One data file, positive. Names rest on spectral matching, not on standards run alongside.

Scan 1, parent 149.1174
73.065 (100) C4H9O+ loss of C3H8O2;
59.050 (67) C3H7O+ loss of C4H10O2;
128.020 (17);
105.034 (15);
100.024 (7);
84.044 (6);
130.967 (5);
110.009 (5);
123.081 (4);
74.068 (4);
89.060 (4) C4H9O2+ loss of C3H8O;
57.034 (4);
56.050 (3);
60.053 (3)
-> Ion C7H17O3+, likely [M+H]+ of C7H16O3; structure open. Estimated probability 0.99. It comes off at 1.7 min.

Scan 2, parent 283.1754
89.060 (100) C4H9O2+;
133.086 (42) C6H13O3+;
177.113 (6) C8H17O4+;
114.066 (5);
283.175 (4) precursor;
239.149 (4) C10H23O6+ loss of C2H4O;
70.065 (4)
-> C12H26O7, [M+H]+: Hexaethylene glycol or an isomer (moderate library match). OCCOCCOCCOCCOCCOCCO. It comes off at 1.9 min.

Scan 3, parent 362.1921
188.071 (100) C11H10NO2+;
86.096 (97) C5H12N+;
132.102 (79) C6H14NO2+;
309.181 (77);
140.071 (45) C7H10NO2+;
187.108 (41) C8H15N2O3+;
205.097 (29);
150.092 (26) C9H12NO+;
185.092 (24) C8H13N2O3+;
72.081 (22) C4H10N+;
74.060 (20) C3H8NO+;
186.113 (17) C9H16NO3+;
146.060 (16) C9H8NO+;
200.128 (15) C10H18NO3+
-> Ion C15H28N3O7+, likely [M+H]+ of C15H27N3O7; structure open. Estimated probability 0.96. It comes off at 1.1 min.

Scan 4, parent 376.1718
199.061 (100) C9H11O5+;
86.097 (87) C5H12N+;
217.082 (83) C8H13N2O5+;
155.070 (61) C8H11O3+;
132.102 (59) C6H14NO2+;
181.061 (53) C8H9N2O3+;
245.077 (48) C9H13N2O6+;
140.047 (38) C7H8O3+•;
84.044 (36) C4H6NO+;
102.055 (28) C4H8NO2+;
199.072 (26) C8H11N2O4+;
88.039 (16) C3H6NO2+;
85.029 (11) C4H5O2+;
123.044 (10) C7H7O2+
-> Ion C15H26N3O8+, likely [M+H]+ of C15H25N3O8; structure open. Estimated probability 0.99. It comes off at 1.0 min.

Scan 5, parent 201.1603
145.134 (100) C7H17N2O+ loss of C3H4O;
128.107 (86) C7H14NO+ loss of C3H7NO;
86.096 (70) C5H12N+;
131.975 (41);
113.964 (32);
201.160 (30) precursor;
159.149 (23) C8H19N2O+ loss of C2H2O;
142.123 (23) C8H16NO+ loss of C2H5NO;
184.006 (19);
132.970 (18);
159.969 (16);
115.979 (15);
97.065 (12) C6H9O+;
95.086 (10) C7H11+
-> Ion C10H21N2O2+, likely [M+H]+ of C10H20N2O2; structure open. Likely class: Carboxylic acids and derivatives. Estimated probability 0.95. It comes off at 1.3 min.
Chance of each structure for C10H20N2O2 [M+H]+: CCC(=O)NCCCCCNC(C)=O (in silico): 0.13; something else: 0.87

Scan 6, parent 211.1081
149.060 (100) C9H9O2+ loss of CH6N2O;
105.034 (65) C7H5O+;
122.097 (33) C8H12N+ loss of C2H3NO3;
72.081 (30) C4H10N+;
113.964 (19);
193.930 (13);
211.108 (13) precursor;
152.034 (12) C7H6NO3+ loss of C3H9N;
89.060 (11) C4H9O2+;
150.091 (10) C9H12NO+ loss of CH3NO2;
150.063 (10);
195.102 (8);
96.044 (7) C5H6NO+;
70.065 (7) C4H8N+
-> Ion C10H15N2O3+, likely [M+H]+ of C10H14N2O3; structure open. Estimated probability 0.76. It comes off at 1.5 min.
Chance of each structure for C10H14N2O3 [M+H]+: NCCCCn1c(C=O)ccc1C(=O)O (in silico): 0.07; NCCCCNC(=O)C=C1C=CC(=O)O1 (in silico): 0.04; something else: 0.89

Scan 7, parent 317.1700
156.066 (100) C7H10NO3+;
130.050 (74) C5H8NO3+;
186.040 (49) C7H8NO5+;
121.065 (46) C8H9O+;
87.044 (36) C4H7O2+;
203.067 (30) C7H11N2O5+;
86.097 (27) C5H12N+;
84.045 (26) C4H6NO+;
158.045 (21) C6H8NO4+;
84.081 (18) C5H10N+;
271.165 (18) C13H23N2O4+ loss of CH2O2;
197.129 (16) C10H17N2O2+;
72.081 (15) C4H10N+;
71.086 (15) C5H11+
-> Ion C14H25N2O6+, likely [M+H]+ of C14H24N2O6; structure open. Estimated probability 0.91. It comes off at 1.8 min.

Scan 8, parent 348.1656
151.076 (100) C9H11O2+;
86.097 (20);
132.102 (14);
85.029 (12) C4H5O2+;
152.079 (10);
189.087 (8);
126.055 (5);
97.028 (5) C5H5O2+;
144.066 (5);
217.082 (4);
145.050 (4) C6H9O4+;
84.081 (4);
171.077 (4);
199.072 (4)
-> The ion is C15H26NO8+. Likely class: Organooxygen compounds. Estimated probability 1.00. It comes off at 1.1 min.

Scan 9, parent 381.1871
219.134 (100) C9H19N2O4+;
132.102 (76) C6H14NO2+;
173.129 (71) C8H17N2O2+;
197.129 (62) C10H17N2O2+;
261.145 (62) C11H21N2O5+;
243.134 (61) C11H19N2O4+;
102.055 (55) C4H8NO2+;
86.096 (51) C5H12N+;
297.144 (30) C14H21N2O5+ loss of CH8O4;
60.045 (26) C2H6NO+;
85.028 (20) C4H5O2+;
201.124 (19) C9H17N2O3+;
215.139 (19) C10H19N2O3+;
84.045 (18) C4H6NO+
-> Ion C15H29N2O9+, likely [M+H]+ of C15H28N2O9; structure open. Likely class: Carboxylic acids and derivatives. Estimated probability 0.97. It comes off at 1.0 min.

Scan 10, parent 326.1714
280.166 (100) C14H22N3O3+ loss of CH2O2;
326.171 (76) precursor;
281.169 (15);
110.071 (11) C5H8N3+;
70.065 (7) C4H8N+;
265.155 (7) C14H21N2O3+ loss of CH3NO2;
262.155 (7) C14H20N3O2+ loss of CH2O2 + H2O;
130.065 (6) C9H8N+;
89.060 (5) C4H9O2+;
95.060 (5) C5H7N2+;
213.124 (5) C10H17N2O3+;
71.086 (4);
133.086 (4);
253.155 (4)
-> Ion C15H24N3O5+, likely [M+H]+ of C15H23N3O5; structure open. Likely class: Carboxylic acids and derivatives. Estimated probability 0.80. It comes off at 2.0 min.
Chance of each structure for C15H23N3O5 [M+H]+: O=C(O)CCCCCCCC(=O)NC(Cc1cnc[nH]1)C(=O)O (in silico): 0.20; something else: 0.80

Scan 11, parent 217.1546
72.081 (100) C4H10N+;
144.081 (19);
183.102 (11);
55.055 (6) C4H7+;
160.076 (5);
118.086 (5) C5H12NO2+ loss of C5H9NO;
73.084 (5);
165.091 (4);
200.129 (4) C10H18NO3+ loss of NH3;
199.097 (4);
99.044 (4);
86.097 (3);
155.107 (3)
-> Ion C10H21N2O3+, likely [M+H]+ of C10H20N2O3; structure open. Likely class: Carboxylic acids and derivatives. Estimated probability 0.96. It comes off at 2.1 min.

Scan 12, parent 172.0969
126.092 (100) C7H12NO+ loss of CH2O2;
148.977 (81);
130.967 (64);
137.060 (59) C8H9O2+ loss of H2O + NH3;
155.107 (51);
127.076 (46) C7H11O2+ loss of CH3NO;
100.112 (45) C6H14N+ loss of C2O3;
97.065 (42) C6H9O+ loss of C2H5NO2;
81.070 (41) C6H9+ loss of C2H5NO3;
109.065 (39) C7H9O+ loss of CH5NO2;
172.097 (35) precursor;
149.941 (31);
89.940 (25);
95.086 (22) C7H11+ loss of CH3NO3
-> The ion is C8H14NO3+. Estimated probability 0.98. It comes off at 1.6 min.

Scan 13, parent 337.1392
188.071 (100) C11H10NO2+;
229.097 (86) C13H13N2O2+;
302.102 (53) C16H16NO5+ loss of H2O + NH3;
146.060 (40) C9H8NO+;
188.056 (31) C7H10NO5+;
156.081 (31) C11H10N+;
301.118 (29) C16H17N2O4+ loss of 2 H2O;
130.066 (27) C9H8N+;
132.081 (27) C9H10N+;
319.128 (24) C16H19N2O5+ loss of H2O;
202.087 (19) C12H12NO2+;
230.101 (17);
189.075 (16);
183.092 (15) C12H11N2+
-> Ion C16H21N2O6+, likely [M+H]+ of C16H20N2O6; structure open. Estimated probability 0.98. It comes off at 1.1 min.
Chance of each structure for C16H20N2O6 [M+H]+: NC(Cc1cn(C2OCC(O)C(O)C2O)c2ccccc12)C(=O)O: 0.08; NC(Cc1c(C2OCC(O)C(O)C2O)[nH]c2ccccc12)C(=O)O: 0.08; NC(Cc1cn(C2OC(CO)C(O)C2O)c2ccccc12)C(=O)O (in silico): 0.05; O=C(O)C1Cc2c([nH]c3ccccc23)C(C(O)C(O)C(O)CO)N1: 0.05; something else: 0.74

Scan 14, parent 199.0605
140.047 (100) C7H8O3+•;
95.049 (40) C6H7O+;
128.951 (23);
85.029 (19) C4H5O2+;
114.066 (19);
155.070 (18) C8H11O3+ loss of CO2;
123.044 (17) C7H7O2+ loss of C2H4O3;
154.086 (15);
127.039 (15) C6H7O3+ loss of C3H4O2;
182.082 (13);
152.082 (11);
153.091 (9);
111.081 (9) C7H11O+ loss of C2O4;
164.071 (9)
-> Ion C9H11O5+, likely [M+H]+ of C9H10O5; structure open. Likely class: Benzene and substituted derivatives. Estimated probability 0.98. It comes off at 1.0 min.
Chance of each structure for C9H10O5 [M+H]+: Syringic acid, COc1cc(C(=O)O)cc(OC)c1O: 0.15; 3-Hydroxy-4,5-dimethoxybenzoic acid, COc1cc(C(=O)O)cc(O)c1OC: 0.10; something else: 0.75

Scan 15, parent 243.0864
155.070 (100) C8H11O3+ loss of C3H4O3;
140.047 (66) C7H8O3+•;
181.050 (64) C9H9O4+ loss of C2H6O2;
121.065 (35) C8H9O+;
193.050 (25) C10H9O4+ loss of CH6O2;
207.065 (23) C11H11O4+ loss of 2 H2O;
225.076 (20) C11H13O5+ loss of H2O;
114.066 (18);
137.060 (18) C8H9O2+;
123.044 (17) C7H7O2+;
165.055 (16) C9H9O3+ loss of C2H6O3;
133.028 (13) C8H5O2+;
123.092 (12);
95.049 (12) C6H7O+
-> Ion C11H15O6+, likely [M+H]+ of C11H14O6; structure open. Likely class: Organooxygen compounds. Estimated probability 0.96. It comes off at 1.3 min.
Chance of each structure for C11H14O6 [M+H]+: 2,3-dihydroxy-1-(4-hydroxy-3,5-dimethoxyphenyl)propan-1-one, COc1cc(C(=O)C(O)CO)cc(OC)c1O: 0.48; methyl 2-hydroxy-2-(4-hydroxy-3,5-dimethoxyphenyl)acetate, COC(=O)C(O)c1cc(OC)c(O)c(OC)c1: 0.04; something else: 0.48

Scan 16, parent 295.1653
136.076 (100) C8H10NO+;
86.097 (15) C5H12N+;
295.165 (13) precursor;
137.079 (10);
251.103 (8);
119.049 (6) C8H7O+;
111.080 (5);
132.102 (5) C6H14NO2+;
84.081 (5) C5H10N+;
91.054 (4) C7H7+;
237.160 (4);
120.081 (3) C8H10N+;
87.044 (3);
166.087 (3) C9H12NO2+
-> C15H22N2O4, [M+H]+: H-Tyr-Leu-OH or an isomer (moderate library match). OC(=O)C(CC(C)C)NC(=O)C(N)Cc1ccc(O)cc1 The spectrum does not separate it from H-Tyr-Ile-OH (CCC(C)C(NC(=O)C(N)Cc1ccc(O)cc1)C(=O)O). Compound class: Organic acids and derivatives / Carboxylic acids and derivatives. It comes off at 1.6 min.

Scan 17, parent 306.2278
209.154 (100) C13H21O2+ loss of C2H11NO3;
227.164 (69) C13H23O3+ loss of C2H9NO2;
85.065 (41) C5H9O+;
99.044 (39) C5H7O2+;
191.144 (31) C13H19O+;
151.112 (28) C10H15O+;
207.138 (24) C13H19O2+ loss of C2H13NO3;
70.065 (21);
123.081 (20) C8H11O+;
116.071 (20);
72.081 (19);
133.101 (18) C10H13+;
86.097 (18);
109.101 (16) C8H13+
-> The ion is C15H32NO5+. Estimated probability 0.94. It comes off at 1.9 min.

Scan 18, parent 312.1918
312.192 (100) precursor;
85.029 (34) C4H5O2+;
266.186 (31) C14H24N3O2+ loss of CH2O2;
221.165 (28) C13H21N2O+ loss of C2H5NO3;
151.039 (27) C8H7O3+;
110.072 (17) C5H8N3+;
70.065 (16) C4H8N+;
145.050 (14) C6H9O4+;
181.050 (14) C9H9O4+;
84.081 (12) C5H10N+;
294.181 (11) C15H24N3O3+ loss of H2O;
295.165 (10) C15H23N2O4+ loss of NH3;
127.039 (10) C6H7O3+;
116.071 (10) C5H10NO2+
-> Level 4: C15H25N3O4 | [M+H]+. It comes off at 1.8 min.

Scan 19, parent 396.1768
251.103 (100) C12H15N2O4+;
136.076 (54) C8H10NO+;
167.070 (52) C9H11O3+;
85.040 (16) C3H5N2O+;
120.081 (15) C8H10N+;
137.060 (14) C8H9O2+;
252.106 (12);
146.060 (11) C9H8NO+;
72.081 (11) C4H10N+;
206.081 (10) C11H12NO3+;
166.087 (10) C9H12NO2+;
279.098 (9) C13H15N2O5+;
188.071 (8) C11H10NO2+;
233.092 (7) C12H13N2O3+
-> Ion C18H26N3O7+, likely [M+H]+ of C18H25N3O7; structure open. Estimated probability 0.99. It comes off at 1.9 min.
Chance of each structure for C18H25N3O7 [M+H]+: Asp-Tyr-Val, CC(C)C(NC(=O)C(Cc1ccc(O)cc1)NC(=O)C(N)CC(=O)O)C(=O)O: 0.49; something else: 0.51

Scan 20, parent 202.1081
125.060 (100) C7H9O2+ loss of C2H7NO2;
185.081 (57) C9H13O4+ loss of NH3;
167.070 (37) C9H11O3+ loss of H2O + NH3;
139.076 (24) C8H11O2+ loss of CH5NO2;
184.134 (24);
149.060 (23) C9H9O2+ loss of 2 H2O + NH3;
86.097 (21);
109.065 (16) C7H9O+ loss of C2H7NO3;
60.045 (16);
121.065 (15) C8H9O+ loss of CH7NO3;
70.065 (15);
97.028 (13) C5H5O2+;
185.013 (13);
81.070 (13) C6H9+
-> The ion is C9H16NO4+. Estimated probability 0.99. It comes off at 1.0 min.

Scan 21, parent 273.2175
86.097 (100) C5H12N+;
84.081 (62) C5H10N+;
171.113 (60) C8H15N2O2+;
142.087 (41) C7H12NO2+;
187.108 (33) C8H15N2O3+ loss of C6H14;
126.092 (27) C7H12NO+;
229.118 (23);
273.217 (19) precursor;
172.061 (17);
72.081 (16) C4H10N+;
98.096 (14) C6H12N+;
159.113 (13) C7H15N2O2+;
221.081 (12);
211.108 (11)
-> Ion C14H29N2O3+, likely [M+H]+ of C14H28N2O3; structure open. Estimated probability 0.78. It comes off at 1.3 min.

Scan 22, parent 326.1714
156.077 (100) C6H10N3O2+;
110.071 (50) C5H8N3+;
70.065 (44) C4H8N+;
124.087 (38) C6H10N3+;
213.124 (30) C10H17N2O3+;
138.103 (28) C7H12N3+;
95.060 (20) C5H7N2+;
211.145 (18) C11H19N2O2+;
89.060 (16) C4H9O2+;
133.086 (14) C6H13O3+;
183.150 (13) C10H19N2O+;
86.097 (11) C5H12N+;
236.176 (10) C13H22N3O+ loss of C2H2O4;
326.171 (10) precursor
-> Ion C15H24N3O5+, likely [M+H]+ of C15H23N3O5; structure open. Estimated probability 0.95. It comes off at 1.2 min.

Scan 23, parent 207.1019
147.081 (100) C10H11O+ loss of C2H4O2;
127.076 (37) C7H11O2+ loss of C5H4O;
119.086 (36) C9H11+ loss of C3H4O3;
105.070 (26) C8H9+;
189.091 (25) C12H13O2+ loss of H2O;
143.086 (25) C11H11+ loss of CH2O2 + H2O;
129.070 (25) C10H9+ loss of C2H6O3;
91.054 (23) C7H7+;
149.096 (22) C10H13O+ loss of C2H2O2;
81.070 (20) C6H9+;
207.102 (18) precursor;
145.086 (17);
173.081 (15);
190.108 (15)
-> The ion is C12H15O3+. Estimated probability 0.99. It comes off at 1.5 min.

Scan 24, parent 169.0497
141.055 (100) C7H9O3+ loss of CO;
169.050 (59) precursor;
109.029 (43) C6H5O2+ loss of C2H4O2;
109.065 (39);
155.034 (21) C7H7O4+ loss of CH2;
111.044 (20) C6H7O2+ loss of C2H2O2;
126.031 (19) C6H6O3+•;
123.081 (19);
81.070 (15) C6H9+ loss of C2O4;
151.076 (10);
107.086 (9);
142.058 (8);
81.034 (7) C5H5O+ loss of C3H4O3;
95.086 (6)
-> The ion is C8H9O4+. Estimated probability 1.00. It comes off at 2.0 min.

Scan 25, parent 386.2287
386.228 (100) precursor;
254.150 (53) C12H20N3O3+;
110.071 (39) C5H8N3+;
340.223 (19) C17H30N3O4+ loss of CH2O2;
225.160 (15) C12H21N2O2+;
89.060 (15) C4H9O2+;
156.077 (14) C6H10N3O2+;
70.065 (11) C4H8N+;
86.096 (10) C5H12N+;
84.081 (9) C5H10N+;
72.081 (8) C4H10N+;
229.156 (7) C11H21N2O3+;
116.071 (6) C5H10NO2+;
95.060 (6) C5H7N2+
-> Best ion formula, uncertain: C18H32N3O6+. Estimated probability 0.87. It comes off at 2.0 min.

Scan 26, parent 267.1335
74.060 (100) C3H8NO+;
166.086 (43) C9H12NO2+;
120.081 (37) C8H10N+;
267.134 (24) precursor;
113.964 (20);
207.066 (11);
221.129 (9) C12H17N2O2+ loss of CH2O2;
56.050 (8) C3H6N+;
141.000 (7);
111.985 (7);
70.065 (6) C4H8N+;
167.090 (6);
122.071 (6);
249.123 (5) C13H17N2O3+ loss of H2O
-> [M+H]+ of C13H18N2O4. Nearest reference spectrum H-Thr-Phe-OH, CC(O)C(N)C(=O)NC(Cc1ccccc1)C(=O)O; the fit is partial, so an isomer is as likely. Belongs to Organic acids and derivatives > Carboxylic acids and derivatives. It comes off at 1.1 min.

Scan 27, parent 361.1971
86.097 (100) C5H12N+;
132.102 (90) C6H14NO2+;
200.129 (84) C10H18NO3+;
140.071 (55) C7H10NO2+;
307.165 (55) C16H23N2O4+ loss of 3 H2O;
309.181 (33);
185.092 (32) C8H13N2O3+;
325.176 (28) C16H25N2O5+ loss of 2 H2O;
74.060 (24) C3H8NO+;
164.107 (23) C10H14NO+;
116.071 (22) C5H10NO2+;
150.091 (15) C9H12NO+;
213.087 (15) C9H13N2O4+;
84.044 (14) C4H6NO+
-> Ion C16H29N2O7+, likely [M+H]+ of C16H28N2O7; structure open. Estimated probability 0.79. It comes off at 1.2 min.

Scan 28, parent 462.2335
265.144 (100) C15H21O4+;
247.133 (36) C15H19O3+;
266.147 (14);
203.107 (14) C13H15O2+;
175.076 (13) C11H11O2+;
229.123 (9) C15H17O2+;
70.065 (9);
175.112 (9) C12H15O+;
161.096 (8) C11H13O+;
165.091 (7) C10H13O2+;
135.081 (7) C9H11O+;
201.128 (7) C14H17O+;
187.112 (6) C13H15O+;
217.122 (6) C14H17O2+
-> Ion C21H36NO10+, likely [M+NH4]+ of C21H32O10; structure open. Estimated probability 0.96. It comes off at 1.8 min.
Chance of each structure for C21H32O10 [M+NH4]+: dihydrophaseic acid 4-O-glucoside, CC(C=CC1(O)C2(C)COC1(C)CC(OC1OC(CO)C(O)C(O)C1O)C2)=CC(=O)O: 0.27; CC1C2(OC3OC(CO)C(O)C(O)C3O)CC34CC(=O)OC3(CC(O)C4C)C1(C)CO2: 0.05; something else: 0.68

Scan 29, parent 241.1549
223.144 (100) C12H19N2O2+ loss of H2O;
177.139 (49) C11H17N2+ loss of CH2O2 + H2O;
241.155 (32) precursor;
197.129 (20) C10H17N2O2+ loss of C2H4O;
205.134 (15) C12H17N2O+ loss of 2 H2O;
86.097 (14) C5H12N+;
143.107 (14) C8H15O2+ loss of C4H6N2O;
125.096 (12) C8H13O+;
224.149 (11);
109.065 (9) C7H9O+;
99.044 (9) C5H7O2+;
84.045 (9) C4H6NO+;
129.066 (9) C5H9N2O2+;
70.065 (8) C4H8N+
-> The ion is C12H21N2O3+. Estimated probability 0.99. It comes off at 2.0 min.

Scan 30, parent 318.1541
158.045 (100) C6H8NO4+;
204.051 (84) C7H10NO6+;
186.040 (77) C7H8NO5+;
173.129 (50);
84.045 (36) C4H6NO+;
156.066 (34) C7H10NO3+;
86.097 (26) C5H12N+;
114.055 (22) C5H8NO2+;
68.050 (17) C4H6N+;
272.149 (16) C13H22NO5+ loss of CH2O2;
318.155 (15) precursor;
112.039 (14) C5H6NO2+;
70.065 (12) C4H8N+;
201.124 (11)
-> Ion C14H24NO7+, likely [M+H]+ of C14H23NO7; structure open. Likely class: Carboxylic acids and derivatives. Estimated probability 0.96. It comes off at 2.0 min.

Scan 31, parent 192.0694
144.066 (100) C6H10NO3+ loss of CH4S;
104.053 (94) C4H10NS+ loss of C3H4O3;
98.060 (69) C5H8NO+ loss of C2H6O2S;
150.059 (51) C5H12NO2S+ loss of C2H2O;
56.050 (37) C3H6N+;
133.032 (36) C5H9O2S+ loss of C2H5NO;
137.060 (26);
61.011 (16) C2H5S+;
87.044 (16);
146.064 (15) C6H12NOS+ loss of CH2O2;
192.066 (15);
113.964 (14);
133.102 (12);
188.925 (11)
-> Level 3: C7H13NO3S | [M+H]+ | N-acetyl-dl-methionine or isomer | O=C(O)C(CCSC)N=C(C)O Could also be CCCC(=O)NC(CS)C(=O)O. It comes off at 1.1 min.

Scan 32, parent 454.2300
213.124 (100) C10H17N2O3+;
70.065 (28) C4H8N+;
101.071 (22) C4H9N2O+;
116.071 (21) C5H10NO2+;
114.055 (13) C5H8NO2+;
214.127 (10);
84.044 (7) C4H6NO+;
242.114 (5) C10H16N3O4+;
86.060 (5) C4H8NO+;
223.071 (3)
-> The ion is C20H32N5O7+. Likely class: Polypeptides. Estimated probability 0.98. It comes off at 1.7 min.

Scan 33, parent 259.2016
72.081 (100) C4H10N+;
128.071 (45) C6H10NO2+;
259.202 (9) precursor;
242.175 (7) C13H24NO3+ loss of NH3;
73.084 (5);
86.097 (4) C5H12N+;
143.107 (3)
-> Ion C13H27N2O3+, likely [M+H]+ of C13H26N2O3; structure open. Estimated probability 0.93. It comes off at 1.0 min.

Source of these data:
Organism: Homo sapiens
Instrument: Q Exactive
Study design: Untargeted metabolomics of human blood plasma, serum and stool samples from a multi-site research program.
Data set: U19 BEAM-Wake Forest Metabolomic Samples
